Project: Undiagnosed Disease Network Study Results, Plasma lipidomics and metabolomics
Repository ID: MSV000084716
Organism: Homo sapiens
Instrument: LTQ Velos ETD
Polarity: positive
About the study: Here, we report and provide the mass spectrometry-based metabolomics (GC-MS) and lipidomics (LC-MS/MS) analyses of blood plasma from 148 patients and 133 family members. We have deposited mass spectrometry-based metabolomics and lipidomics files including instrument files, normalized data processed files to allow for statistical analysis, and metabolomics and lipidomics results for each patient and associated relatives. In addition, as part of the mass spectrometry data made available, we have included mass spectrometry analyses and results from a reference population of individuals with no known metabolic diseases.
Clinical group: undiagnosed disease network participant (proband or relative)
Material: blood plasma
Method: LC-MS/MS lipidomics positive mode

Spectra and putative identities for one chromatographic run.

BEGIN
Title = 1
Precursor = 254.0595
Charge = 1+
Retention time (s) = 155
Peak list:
254.060 749 C10H12N3O3S+ precursor
190.098 60 C10H12N3O+ (O2S lost)
188.082 168 C10H10N3O+ (H2O2S lost)
160.087 62 C9H10N3+ (CH2O3S lost)
156.012 999 C6H6NO2S+ (C4H6N2O lost)
147.079 120 C8H9N3+•
108.044 133 C6H6NO+
99.055 92 C4H7N2O+
93.057 83
92.049 75 C6H6N+
END
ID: C10H12N3O3S+; most likely C10H11N3O3S as [M+H]+. No structure assigned. Class: Benzene and substituted derivatives. Confidence 1.00.

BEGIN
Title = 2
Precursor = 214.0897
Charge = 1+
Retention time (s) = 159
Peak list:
214.090 145 C10H16NO2S+ precursor
151.099 999 C9H13NO+•
136.076 96 C8H10NO+ (C2H6OS lost)
END
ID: C10H16NO2S+; most likely C10H15NO2S as [M+H]+. No structure assigned. Class: Pyridines and derivatives. Confidence 0.96.
Structure candidates for C10H15NO2S [M+H]+, most likely first: 0.15 4-methoxy-3,5-dimethyl-2-(methylsulfinylmethyl)pyridine, COc1c(C)cnc(CS(C)=O)c1C; 0.85 other

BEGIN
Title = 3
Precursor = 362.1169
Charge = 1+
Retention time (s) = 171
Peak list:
362.117 999 C17H20N3O4S+ precursor
298.155 377 C17H20N3O2+ (O2S lost)
214.054 189 C9H12NO3S+
195.023 131
168.102 349 C9H14NO2+
166.087 57 C9H12NO2+
151.099 90 C9H13NO+•
150.092 311 C9H12NO+
149.071 245 C8H9N2O+
120.081 22 C8H10N+
END
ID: Level 3: C17H19N3O4S | [M+H]+ | Omeprazole sulfone or isomer | COc1ccc2[nH]c(S(=O)(=O)Cc3ncc(C)c(OC)c3C)nc2c1. (Organoheterocyclic compounds / Benzimidazoles)

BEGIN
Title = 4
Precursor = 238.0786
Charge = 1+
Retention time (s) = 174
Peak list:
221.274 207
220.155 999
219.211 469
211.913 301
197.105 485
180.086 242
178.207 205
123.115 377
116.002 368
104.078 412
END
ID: No confident match or formula.

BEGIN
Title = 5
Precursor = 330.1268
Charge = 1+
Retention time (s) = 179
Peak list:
330.129 999 C17H20N3O2S+ precursor
297.147 165 C17H19N3O2+•
186.058 40
182.064 535 C9H12NOS+
168.102 36 C9H14NO2+
151.099 77 C9H13NO+•
150.092 206 C9H12NO+
149.071 223 C8H9N2O+
145.105 27
120.081 26
END
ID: [M+H]+, C17H19N3O2S, COc1ccc2nc(SCc3ncc(C)c(OC)c3C)[nH]c2c1, Ufiprazole [level 2] A positional isomer or stereoisomer could give the same spectrum. (Benzimidazoles)

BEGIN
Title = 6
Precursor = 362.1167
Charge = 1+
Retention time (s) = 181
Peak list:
362.117 999 C17H20N3O4S+ precursor
298.155 387 C17H20N3O2+ (O2S lost)
214.053 184 C9H12NO3S+
195.022 141
168.102 371 C9H14NO2+
166.086 56 C9H12NO2+
151.099 93 C9H13NO+•
150.091 322 C9H12NO+
149.071 253 C8H9N2O+
120.081 24 C8H10N+
END
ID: Level 3: C17H19N3O4S | [M+H]+ | Omeprazole sulfone or isomer | c1(C)cnc(CS(=O)(=O)c2nc3cc(OC)ccc3[nH]2)c(C)c1OC. Belongs to Benzimidazoles.

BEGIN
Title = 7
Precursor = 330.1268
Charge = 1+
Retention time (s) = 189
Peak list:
330.128 999 C17H20N3O2S+ precursor
297.147 169 C17H19N3O2+•
296.140 30
182.064 518 C9H12NOS+
168.102 36 C9H14NO2+
151.099 73 C9H13NO+•
150.092 203 C9H12NO+
149.071 218 C8H9N2O+
120.081 22
END
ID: [M+H]+ of Ufiprazole (C17H19N3O2S); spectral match. COc1ccc2nc(SCc3ncc(C)c(OC)c3C)[nH]c2c1 Stereochemistry is not determined. Belongs to Organoheterocyclic compounds > Benzimidazoles.

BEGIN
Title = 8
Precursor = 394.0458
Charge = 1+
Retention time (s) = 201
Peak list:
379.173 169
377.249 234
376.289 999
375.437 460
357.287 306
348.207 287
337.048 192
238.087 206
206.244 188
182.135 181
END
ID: No confident match or formula.

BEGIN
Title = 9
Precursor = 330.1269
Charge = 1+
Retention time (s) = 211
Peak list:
330.129 999 C17H20N3O2S+ precursor
297.147 175 C17H19N3O2+•
296.140 28
186.058 37
182.064 533 C9H12NOS+
168.102 39 C9H14NO2+
151.099 77 C9H13NO+•
150.092 204 C9H12NO+
149.071 213 C8H9N2O+
145.105 26
END
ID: Putatively Ufiprazole (C17H19N3O2S, [M+H]+): COc1ccc2nc(SCc3ncc(C)c(OC)c3C)[nH]c2c1. Class: Benzimidazoles.

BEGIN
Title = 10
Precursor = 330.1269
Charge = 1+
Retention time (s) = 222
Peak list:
297.147 321 C17H19N3O2+•
296.140 44
186.058 232
182.064 999 C9H12NOS+
168.102 65 C9H14NO2+
151.099 138 C9H13NO+•
150.092 398 C9H12NO+
149.071 422 C8H9N2O+
145.104 143
120.081 47
END
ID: [M+H]+ of Ufiprazole (C17H19N3O2S); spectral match. COc1ccc2nc(SCc3ncc(C)c(OC)c3C)[nH]c2c1. Compound class: Benzimidazoles.

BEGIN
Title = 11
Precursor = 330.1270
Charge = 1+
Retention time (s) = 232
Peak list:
297.147 321 C17H19N3O2+•
296.140 51
186.058 267
182.063 999 C9H12NOS+
168.102 66 C9H14NO2+
151.099 146 C9H13NO+•
150.091 377 C9H12NO+
149.071 412 C8H9N2O+
145.104 166
120.081 51
END
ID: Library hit: Ufiprazole; C17H19N3O2S; [M+H]+; COc1ccc2nc(SCc3ncc(C)c(OC)c3C)[nH]c2c1. (Organoheterocyclic compounds / Benzimidazoles)

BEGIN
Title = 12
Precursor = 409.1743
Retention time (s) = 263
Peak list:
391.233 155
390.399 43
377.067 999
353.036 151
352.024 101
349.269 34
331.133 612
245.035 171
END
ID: No confident match or formula.

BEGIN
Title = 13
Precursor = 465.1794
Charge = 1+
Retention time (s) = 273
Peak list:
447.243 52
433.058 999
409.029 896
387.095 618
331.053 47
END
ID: No confident match or formula.

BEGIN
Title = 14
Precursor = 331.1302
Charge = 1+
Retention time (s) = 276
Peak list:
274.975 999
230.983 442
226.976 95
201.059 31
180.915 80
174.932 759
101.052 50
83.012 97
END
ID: Unknown.

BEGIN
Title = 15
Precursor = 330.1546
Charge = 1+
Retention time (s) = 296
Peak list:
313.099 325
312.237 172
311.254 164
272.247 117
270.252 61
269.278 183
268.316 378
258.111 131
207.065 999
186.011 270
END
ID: Unassigned.

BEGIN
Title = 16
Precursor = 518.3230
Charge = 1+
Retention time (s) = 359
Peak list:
518.325 142 C26H49NO7P+ precursor
500.314 70 C26H47NO6P+ (H2O lost)
487.298 38
431.235 82
375.172 90
184.073 999 C5H15NO4P+
104.107 278 C5H14NO+
END
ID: LPC 18:3, C26H48NO7P, [M+H]+; lysophosphatidylcholine by its class-specific fragments.

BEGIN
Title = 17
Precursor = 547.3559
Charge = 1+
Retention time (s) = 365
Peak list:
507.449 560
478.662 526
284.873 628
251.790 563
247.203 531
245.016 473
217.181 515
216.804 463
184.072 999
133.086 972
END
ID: No confident match or formula.

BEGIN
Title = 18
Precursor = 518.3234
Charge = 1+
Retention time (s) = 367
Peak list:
518.325 214 C26H49NO7P+ precursor
500.314 96 C26H47NO6P+ (H2O lost)
184.073 999 C5H15NO4P+
104.107 422 C5H14NO+
END
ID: Level 3: LPC 18:3 | C26H48NO7P | [M+H]+.

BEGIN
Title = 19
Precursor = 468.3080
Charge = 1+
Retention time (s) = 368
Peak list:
468.309 330 C22H47NO7P+ precursor
450.299 129 C22H45NO6P+ (H2O lost)
285.243 47 C17H33O3+
184.073 999 C5H15NO4P+
104.107 470 C5H14NO+
END
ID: Lipid: LPC 14:0 (C22H46NO7P, [M+H]+). Branching and the place of the chain on the backbone are not determined.

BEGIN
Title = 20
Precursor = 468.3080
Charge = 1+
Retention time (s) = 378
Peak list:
468.309 295 C22H47NO7P+ precursor
450.298 116 C22H45NO6P+ (H2O lost)
285.243 40
184.073 999 C5H15NO4P+
104.107 480 C5H14NO+
END
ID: Lipid: LPC 14:0 (C22H46NO7P, [M+H]+). The spectrum gives chain length, not branching or attachment site.

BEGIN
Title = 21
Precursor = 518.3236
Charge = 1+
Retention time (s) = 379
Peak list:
518.325 198 C26H49NO7P+ precursor
500.314 90 C26H47NO6P+ (H2O lost)
184.073 999 C5H15NO4P+
104.107 441 C5H14NO+
END
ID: Level 3: LPC 18:3 | C26H48NO7P | [M+H]+.

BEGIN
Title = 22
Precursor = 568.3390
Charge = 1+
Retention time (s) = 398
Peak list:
568.340 148 C30H51NO7P+ precursor
550.329 87 C30H49NO6P+ (H2O lost)
184.073 999 C5H15NO4P+
104.107 471 C5H14NO+
END
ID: Level 3: LPC 22:6 | C30H50NO7P | [M+H]+.

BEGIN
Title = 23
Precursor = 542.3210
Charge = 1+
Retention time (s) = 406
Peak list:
542.322 200 C26H50NNaO7P+ precursor
483.248 999 C23H41NaO7P+ (C3H9N lost)
146.982 51 C2H5NaO4P+
104.107 403 C5H14NO+
END
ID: C26H50NNaO7P+; most likely C26H50NO7P as [M+Na]+. No structure assigned. Class: Glycerophospholipids. Confidence 0.99.

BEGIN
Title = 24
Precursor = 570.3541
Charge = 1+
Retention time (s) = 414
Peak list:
570.355 185 C30H53NO7P+ precursor
552.345 95 C30H51NO6P+ (H2O lost)
184.073 999 C5H15NO4P+
104.107 461 C5H14NO+
END
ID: Level 3: LPC 22:5 | C30H52NO7P | [M+H]+.

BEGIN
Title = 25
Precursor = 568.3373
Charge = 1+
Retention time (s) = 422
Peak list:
568.338 313 C28H52NNaO7P+ precursor
509.264 999 C25H43NaO7P+ (C3H9N lost)
385.271 156
363.290 291 C23H39O3+
341.081 38
184.073 110
146.982 680 C2H5NaO4P+
104.107 68 C5H14NO+
END
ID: Lipid LPC 20:3 (C28H52NO7P, [M+Na]+); chains and positions are not fixed. Confidence 0.94.

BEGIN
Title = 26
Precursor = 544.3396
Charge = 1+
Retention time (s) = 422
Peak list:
544.341 422 C28H51NO7P+ precursor
526.330 111 C28H49NO6P+ (H2O lost)
485.255 120
484.253 44
184.073 999 C5H15NO4P+
104.107 436 C5H14NO+
END
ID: lysophosphatidylcholine; LPC 20:4; C28H50NO7P; [M+H]+.

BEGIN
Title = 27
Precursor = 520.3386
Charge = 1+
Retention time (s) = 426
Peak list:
520.340 234 C26H51NO7P+ precursor
502.330 104 C26H49NO6P+ (H2O lost)
184.073 999 C5H15NO4P+
104.107 419 C5H14NO+
END
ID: LPC 18:2, C26H50NO7P, [M+H]+; lysophosphatidylcholine by its class-specific fragments.

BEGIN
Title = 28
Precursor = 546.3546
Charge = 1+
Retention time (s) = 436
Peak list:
546.356 240 C28H53NO7P+ precursor
528.345 100 C28H51NO6P+ (H2O lost)
258.110 31
184.073 999 C5H15NO4P+
104.107 463 C5H14NO+
END
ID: Fragments are those of a lysophosphatidylcholine. Mass fits LPC 20:3, C28H52NO7P, as [M+H]+.

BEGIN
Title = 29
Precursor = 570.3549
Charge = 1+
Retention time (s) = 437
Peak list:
570.355 179 C30H53NO7P+ precursor
552.345 82 C30H51NO6P+ (H2O lost)
511.270 111
510.267 149
184.073 999 C5H15NO4P+
104.107 545 C5H14NO+
END
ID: Lipid LPC 22:5 (C30H52NO7P, [M+H]+); chains and positions are not fixed. Confidence 0.91.

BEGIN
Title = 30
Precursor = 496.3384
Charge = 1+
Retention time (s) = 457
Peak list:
496.340 292 C24H51NO7P+ precursor
478.330 113 C24H49NO6P+ (H2O lost)
313.274 37
258.110 30
184.073 999 C5H15NO4P+
104.107 490 C5H14NO+
END
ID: LPC 16:0, C24H50NO7P, [M+H]+; lysophosphatidylcholine by its class-specific fragments. The spectrum gives chain length, not branching or attachment site.

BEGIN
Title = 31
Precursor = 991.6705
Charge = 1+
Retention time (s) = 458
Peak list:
496.340 999
478.330 172
184.073 896 C5H15NO4P+
104.107 546 C5H14NO+
END
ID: The ion is C48H101N2O14P2+. Class: Glycerophospholipids. Confidence 0.99.

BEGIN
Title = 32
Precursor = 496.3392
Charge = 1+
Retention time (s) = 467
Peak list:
496.340 275 C24H51NO7P+ precursor
478.330 101 C24H49NO6P+ (H2O lost)
313.274 33
184.073 999 C5H15NO4P+
104.107 448 C5H14NO+
END
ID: Lipid: LPC 16:0 (C24H50NO7P, [M+H]+). The spectrum gives chain length, not branching or attachment site.

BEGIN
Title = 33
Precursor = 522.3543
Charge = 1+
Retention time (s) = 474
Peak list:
522.356 275 C26H53NO7P+ precursor
504.345 112 C26H51NO6P+ (H2O lost)
339.289 35
184.073 999 C5H15NO4P+
104.107 480 C5H14NO+
END
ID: [M+H]+ of LPC 18:1, C26H52NO7P (rule-based lipid annotation).

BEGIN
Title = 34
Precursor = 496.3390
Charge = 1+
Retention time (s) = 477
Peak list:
496.340 244 C24H51NO7P+ precursor
478.330 98 C24H49NO6P+ (H2O lost)
313.274 33
184.073 999 C5H15NO4P+
104.107 403 C5H14NO+
END
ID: Fragments are those of a lysophosphatidylcholine. Mass fits LPC 16:0, C24H50NO7P, as [M+H]+.

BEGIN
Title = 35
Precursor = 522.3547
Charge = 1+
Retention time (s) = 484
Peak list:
522.356 258 C26H53NO7P+ precursor
504.345 119 C26H51NO6P+ (H2O lost)
184.073 999 C5H15NO4P+
104.107 443 C5H14NO+
END
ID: lysophosphatidylcholine; LPC 18:1; C26H52NO7P; [M+H]+. The chain is known only by its carbons and double bonds.

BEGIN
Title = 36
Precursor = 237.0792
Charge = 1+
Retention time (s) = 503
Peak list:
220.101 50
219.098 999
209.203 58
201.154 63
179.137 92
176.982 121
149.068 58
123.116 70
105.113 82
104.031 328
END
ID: No annotation.

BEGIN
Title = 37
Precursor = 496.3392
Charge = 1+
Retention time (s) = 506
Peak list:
496.340 278 C24H51NO7P+ precursor
478.330 103 C24H49NO6P+ (H2O lost)
313.274 34
184.073 999 C5H15NO4P+
104.107 434 C5H14NO+
END
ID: lysophosphatidylcholine; LPC 16:0; C24H50NO7P; [M+H]+.

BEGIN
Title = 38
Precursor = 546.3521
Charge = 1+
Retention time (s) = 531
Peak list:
546.359 136 C26H54NNaO7P+ precursor
487.280 963 C23H45NaO7P+ (C3H9N lost)
363.286 32
341.305 697 C21H41O3+
146.982 999 C2H5NaO4P+
104.107 123 C5H14NO+
END
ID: Lipid LPC 18:0 (C26H54NO7P, [M+Na]+), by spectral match. (lysophosphatidylcholine)
